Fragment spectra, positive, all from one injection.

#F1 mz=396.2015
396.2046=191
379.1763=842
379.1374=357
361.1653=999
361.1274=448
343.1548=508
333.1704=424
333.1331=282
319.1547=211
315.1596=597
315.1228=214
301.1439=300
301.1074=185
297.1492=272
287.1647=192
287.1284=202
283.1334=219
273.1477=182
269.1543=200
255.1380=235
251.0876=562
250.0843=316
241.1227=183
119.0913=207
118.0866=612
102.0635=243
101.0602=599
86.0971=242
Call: The ion is C20H30NO7+. Observed at 6.2 min.
Peaks:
  m/z 396.2046 C20H30NO7+ (precursor)
  m/z 379.1763 C20H27O7+ (NH3 lost)
  m/z 361.1653 C20H25O6+ (H2O + NH3 lost)
  m/z 343.1548 C20H23O5+ (2 H2O + NH3 lost)
  m/z 333.1704 C19H25O5+ (CH5NO2 lost)
  m/z 333.1331 C18H21O6+ (C2H9NO lost)
  m/z 319.1547 C18H23O5+ (C2H7NO2 lost)
  m/z 315.1596 C19H23O4+ (CH7NO3 lost)
  m/z 315.1228 C18H19O5+ (C2H11NO2 lost)
  m/z 301.1439 C18H21O4+ (C2H9NO3 lost)
  m/z 301.1074 C17H17O5+ (C3H13NO2 lost)
  m/z 297.1492 C19H21O3+ (CH9NO4 lost)
  m/z 287.1647 C18H23O3+ (C2H7NO4 lost)
  m/z 287.1284 C17H19O4+ (C3H11NO3 lost)
  m/z 283.1334 C18H19O3+ (C2H11NO4 lost)
  m/z 269.1543 C18H21O2+ (C2H9NO5 lost)
  m/z 255.1380 C17H19O2+ (C3H11NO5 lost)
  m/z 250.0843 C13H14O5+•
  m/z 101.0602 C5H9O2+

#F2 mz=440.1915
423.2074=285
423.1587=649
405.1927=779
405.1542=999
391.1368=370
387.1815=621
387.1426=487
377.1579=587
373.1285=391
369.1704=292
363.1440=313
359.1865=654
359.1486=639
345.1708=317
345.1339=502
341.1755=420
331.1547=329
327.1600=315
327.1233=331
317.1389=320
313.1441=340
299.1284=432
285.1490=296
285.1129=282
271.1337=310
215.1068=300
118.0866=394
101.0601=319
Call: The ion is C21H30NO9+. Observed at 6.2 min.
Peaks:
  m/z 405.1542 C21H25O8+ (H2O + NH3 lost)
  m/z 373.1285 C20H21O7+ (CH9NO2 lost)
  m/z 363.1440 C19H23O7+ (C2H7NO2 lost)
  m/z 345.1708 C20H25O5+ (CH5NO4 lost)
  m/z 345.1339 C19H21O6+ (C2H9NO3 lost)
  m/z 331.1547 C19H23O5+ (C2H7NO4 lost)
  m/z 327.1600 C20H23O4+ (CH7NO5 lost)
  m/z 327.1233 C19H19O5+ (C2H11NO4 lost)
  m/z 317.1389 C18H21O5+ (C3H9NO4 lost)
  m/z 313.1441 C19H21O4+ (C2H9NO5 lost)
  m/z 299.1284 C18H19O4+ (C3H11NO5 lost)
  m/z 285.1490 C18H21O3+ (C3H9NO6 lost)
  m/z 271.1337 C17H19O3+ (C4H11NO6 lost)
  m/z 215.1068 C14H15O2+
  m/z 101.0601 C5H9O2+

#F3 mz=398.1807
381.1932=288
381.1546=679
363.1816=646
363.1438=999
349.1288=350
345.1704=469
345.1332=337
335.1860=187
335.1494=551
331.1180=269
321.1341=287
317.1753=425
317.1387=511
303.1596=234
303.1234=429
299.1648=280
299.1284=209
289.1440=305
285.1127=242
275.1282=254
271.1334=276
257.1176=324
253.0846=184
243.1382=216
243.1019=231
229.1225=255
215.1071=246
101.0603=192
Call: Likely formula C19H24O8 ([M+NH4]+, ion C19H28NO8+). Observed at 6.2 min.
Peaks:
  m/z 381.1546 C19H25O8+ (NH3 lost)
  m/z 363.1438 C19H23O7+ (H2O + NH3 lost)
  m/z 349.1288 C18H21O7+ (CH7NO lost)
  m/z 345.1332 C19H21O6+ (2 H2O + NH3 lost)
  m/z 335.1494 C18H23O6+ (CH5NO2 lost)
  m/z 331.1180 C18H19O6+ (CH9NO2 lost)
  m/z 321.1341 C17H21O6+ (C2H7NO2 lost)
  m/z 317.1387 C18H21O5+ (CH7NO3 lost)
  m/z 303.1596 C18H23O4+ (CH5NO4 lost)
  m/z 303.1234 C17H19O5+ (C2H9NO3 lost)
  m/z 299.1284 C18H19O4+ (CH9NO4 lost)
  m/z 289.1440 C17H21O4+ (C2H7NO4 lost)
  m/z 285.1127 C17H17O4+ (C2H11NO4 lost)
  m/z 275.1282 C16H19O4+ (C3H9NO4 lost)
  m/z 271.1334 C17H19O3+ (C2H9NO5 lost)
  m/z 257.1176 C16H17O3+ (C3H11NO5 lost)
  m/z 243.1382 C16H19O2+ (C3H9NO6 lost)
  m/z 229.1225 C15H17O2+ (C4H11NO6 lost)
  m/z 215.1071 C14H15O2+ (C5H13NO6 lost)
  m/z 101.0603 C5H9O2+

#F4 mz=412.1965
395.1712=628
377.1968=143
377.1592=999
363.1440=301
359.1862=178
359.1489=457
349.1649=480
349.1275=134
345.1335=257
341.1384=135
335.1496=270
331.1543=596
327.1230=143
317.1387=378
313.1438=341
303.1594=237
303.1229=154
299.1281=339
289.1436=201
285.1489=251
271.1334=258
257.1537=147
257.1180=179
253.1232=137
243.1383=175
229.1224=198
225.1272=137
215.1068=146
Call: Likely formula C20H26O8 ([M+NH4]+, ion C20H30NO8+). Observed at 6.2 min.
Peaks:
  m/z 395.1712 C20H27O8+ (NH3 lost)
  m/z 377.1592 C20H25O7+ (H2O + NH3 lost)
  m/z 363.1440 C19H23O7+ (CH7NO lost)
  m/z 359.1489 C20H23O6+ (2 H2O + NH3 lost)
  m/z 349.1649 C19H25O6+ (CH5NO2 lost)
  m/z 345.1335 C19H21O6+ (CH9NO2 lost)
  m/z 341.1384 C20H21O5+ (H9NO3 lost)
  m/z 335.1496 C18H23O6+ (C2H7NO2 lost)
  m/z 331.1543 C19H23O5+ (CH7NO3 lost)
  m/z 327.1230 C19H19O5+ (CH11NO3 lost)
  m/z 317.1387 C18H21O5+ (C2H9NO3 lost)
  m/z 313.1438 C19H21O4+ (CH9NO4 lost)
  m/z 303.1594 C18H23O4+ (C2H7NO4 lost)
  m/z 303.1229 C17H19O5+ (C3H11NO3 lost)
  m/z 299.1281 C18H19O4+ (C2H11NO4 lost)
  m/z 289.1436 C17H21O4+ (C3H9NO4 lost)
  m/z 285.1489 C18H21O3+ (C2H9NO5 lost)
  m/z 271.1334 C17H19O3+ (C3H11NO5 lost)
  m/z 257.1537 C17H21O2+ (C3H9NO6 lost)
  m/z 253.1232 C17H17O2+ (C3H13NO6 lost)
  m/z 243.1383 C16H19O2+ (C4H11NO6 lost)
  m/z 229.1224 C15H17O2+ (C5H13NO6 lost)
  m/z 225.1272 C16H17O+ (C4H13NO7 lost)
  m/z 215.1068 C14H15O2+ (C6H15NO6 lost)

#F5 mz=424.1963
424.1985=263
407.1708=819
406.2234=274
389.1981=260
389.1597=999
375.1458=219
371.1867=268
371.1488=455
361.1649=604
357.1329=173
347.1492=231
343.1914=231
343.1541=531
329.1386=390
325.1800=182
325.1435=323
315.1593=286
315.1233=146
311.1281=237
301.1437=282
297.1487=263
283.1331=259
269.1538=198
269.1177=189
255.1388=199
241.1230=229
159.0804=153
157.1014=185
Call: Likely formula C21H26O8 ([M+NH4]+, ion C21H30NO8+). Observed at 6.2 min.
Peaks:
  m/z 424.1985 C21H30NO8+ (precursor)
  m/z 407.1708 C21H27O8+ (NH3 lost)
  m/z 389.1597 C21H25O7+ (H2O + NH3 lost)
  m/z 375.1458 C20H23O7+ (CH7NO lost)
  m/z 371.1488 C21H23O6+ (2 H2O + NH3 lost)
  m/z 361.1649 C20H25O6+ (CH5NO2 lost)
  m/z 347.1492 C19H23O6+ (C2H7NO2 lost)
  m/z 343.1541 C20H23O5+ (CH7NO3 lost)
  m/z 329.1386 C19H21O5+ (C2H9NO3 lost)
  m/z 325.1435 C20H21O4+ (CH9NO4 lost)
  m/z 315.1593 C19H23O4+ (C2H7NO4 lost)
  m/z 315.1233 C18H19O5+ (C3H11NO3 lost)
  m/z 311.1281 C19H19O4+ (C2H11NO4 lost)
  m/z 301.1437 C18H21O4+ (C3H9NO4 lost)
  m/z 297.1487 C19H21O3+ (C2H9NO5 lost)
  m/z 283.1331 C18H19O3+ (C3H11NO5 lost)
  m/z 269.1538 C18H21O2+ (C3H9NO6 lost)
  m/z 255.1388 C17H19O2+ (C4H11NO6 lost)
  m/z 241.1230 C16H17O2+ (C5H13NO6 lost)
  m/z 159.0804 C11H11O+
  m/z 157.1014 C12H13+

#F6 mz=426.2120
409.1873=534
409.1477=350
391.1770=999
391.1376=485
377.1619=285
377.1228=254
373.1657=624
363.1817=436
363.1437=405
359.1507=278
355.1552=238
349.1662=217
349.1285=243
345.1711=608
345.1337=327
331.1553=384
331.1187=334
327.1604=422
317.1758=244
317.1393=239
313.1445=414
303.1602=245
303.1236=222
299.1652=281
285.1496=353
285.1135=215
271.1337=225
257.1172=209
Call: Likely formula C21H28O8 ([M+NH4]+, ion C21H32NO8+). Observed at 6.2 min.
Peaks:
  m/z 409.1873 C21H29O8+ (NH3 lost)
  m/z 391.1770 C21H27O7+ (H2O + NH3 lost)
  m/z 377.1619 C20H25O7+ (CH7NO lost)
  m/z 373.1657 C21H25O6+ (2 H2O + NH3 lost)
  m/z 363.1817 C20H27O6+ (CH5NO2 lost)
  m/z 363.1437 C19H23O7+ (C2H9NO lost)
  m/z 359.1507 C20H23O6+ (CH9NO2 lost)
  m/z 355.1552 C21H23O5+ (H9NO3 lost)
  m/z 349.1662 C19H25O6+ (C2H7NO2 lost)
  m/z 349.1285 C18H21O7+ (C3H11NO lost)
  m/z 345.1711 C20H25O5+ (CH7NO3 lost)
  m/z 345.1337 C19H21O6+ (C2H11NO2 lost)
  m/z 331.1553 C19H23O5+ (C2H9NO3 lost)
  m/z 331.1187 C18H19O6+ (C3H13NO2 lost)
  m/z 327.1604 C20H23O4+ (CH9NO4 lost)
  m/z 317.1758 C19H25O4+ (C2H7NO4 lost)
  m/z 317.1393 C18H21O5+ (C3H11NO3 lost)
  m/z 313.1445 C19H21O4+ (C2H11NO4 lost)
  m/z 303.1602 C18H23O4+ (C3H9NO4 lost)
  m/z 299.1652 C19H23O3+ (C2H9NO5 lost)
  m/z 285.1496 C18H21O3+ (C3H11NO5 lost)

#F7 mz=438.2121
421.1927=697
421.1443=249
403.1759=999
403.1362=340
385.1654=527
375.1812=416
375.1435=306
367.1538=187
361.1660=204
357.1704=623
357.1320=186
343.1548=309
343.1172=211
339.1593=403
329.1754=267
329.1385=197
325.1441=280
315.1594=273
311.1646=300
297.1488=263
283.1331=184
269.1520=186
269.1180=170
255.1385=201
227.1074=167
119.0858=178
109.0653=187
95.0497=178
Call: Likely formula C22H28O8 ([M+NH4]+, ion C22H32NO8+). Observed at 6.2 min.
Peaks:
  m/z 403.1759 C22H27O7+ (H2O + NH3 lost)
  m/z 385.1654 C22H25O6+ (2 H2O + NH3 lost)
  m/z 375.1812 C21H27O6+ (CH5NO2 lost)
  m/z 367.1538 C22H23O5+ (H9NO3 lost)
  m/z 361.1660 C20H25O6+ (C2H7NO2 lost)
  m/z 357.1704 C21H25O5+ (CH7NO3 lost)
  m/z 343.1548 C20H23O5+ (C2H9NO3 lost)
  m/z 339.1593 C21H23O4+ (CH9NO4 lost)
  m/z 329.1754 C20H25O4+ (C2H7NO4 lost)
  m/z 329.1385 C19H21O5+ (C3H11NO3 lost)
  m/z 325.1441 C20H21O4+ (C2H11NO4 lost)
  m/z 315.1594 C19H23O4+ (C3H9NO4 lost)
  m/z 311.1646 C20H23O3+ (C2H9NO5 lost)
  m/z 297.1488 C19H21O3+ (C3H11NO5 lost)
  m/z 255.1385 C17H19O2+ (C5H13NO6 lost)
  m/z 227.1074 C15H15O2+
  m/z 119.0858 C9H11+
  m/z 109.0653 C7H9O+
  m/z 95.0497 C6H7O+

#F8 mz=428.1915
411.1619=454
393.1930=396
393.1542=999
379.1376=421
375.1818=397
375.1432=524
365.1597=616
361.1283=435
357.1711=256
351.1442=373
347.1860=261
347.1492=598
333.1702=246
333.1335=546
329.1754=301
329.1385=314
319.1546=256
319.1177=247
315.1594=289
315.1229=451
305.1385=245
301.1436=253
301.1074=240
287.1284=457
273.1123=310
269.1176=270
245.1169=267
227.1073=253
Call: Likely formula C20H26O9 ([M+NH4]+, ion C20H30NO9+). Observed at 6.2 min.
Peaks:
  m/z 393.1542 C20H25O8+ (H2O + NH3 lost)
  m/z 365.1597 C19H25O7+ (CH5NO2 lost)
  m/z 361.1283 C19H21O7+ (CH9NO2 lost)
  m/z 351.1442 C18H23O7+ (C2H7NO2 lost)
  m/z 347.1492 C19H23O6+ (CH7NO3 lost)
  m/z 333.1702 C19H25O5+ (CH5NO4 lost)
  m/z 333.1335 C18H21O6+ (C2H9NO3 lost)
  m/z 329.1385 C19H21O5+ (CH9NO4 lost)
  m/z 319.1546 C18H23O5+ (C2H7NO4 lost)
  m/z 319.1177 C17H19O6+ (C3H11NO3 lost)
  m/z 315.1594 C19H23O4+ (CH7NO5 lost)
  m/z 315.1229 C18H19O5+ (C2H11NO4 lost)
  m/z 305.1385 C17H21O5+ (C3H9NO4 lost)
  m/z 301.1436 C18H21O4+ (C2H9NO5 lost)
  m/z 301.1074 C17H17O5+ (C3H13NO4 lost)
  m/z 287.1284 C17H19O4+ (C3H11NO5 lost)
  m/z 269.1176 C17H17O3+ (C3H13NO6 lost)
  m/z 227.1073 C15H15O2+

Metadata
Source given for the study: environmental samples
Instrument: Q Exactive
Preparation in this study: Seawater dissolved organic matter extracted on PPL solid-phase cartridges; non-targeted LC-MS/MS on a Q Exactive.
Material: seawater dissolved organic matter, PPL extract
Extract: PPL solid-phase extraction
Setting: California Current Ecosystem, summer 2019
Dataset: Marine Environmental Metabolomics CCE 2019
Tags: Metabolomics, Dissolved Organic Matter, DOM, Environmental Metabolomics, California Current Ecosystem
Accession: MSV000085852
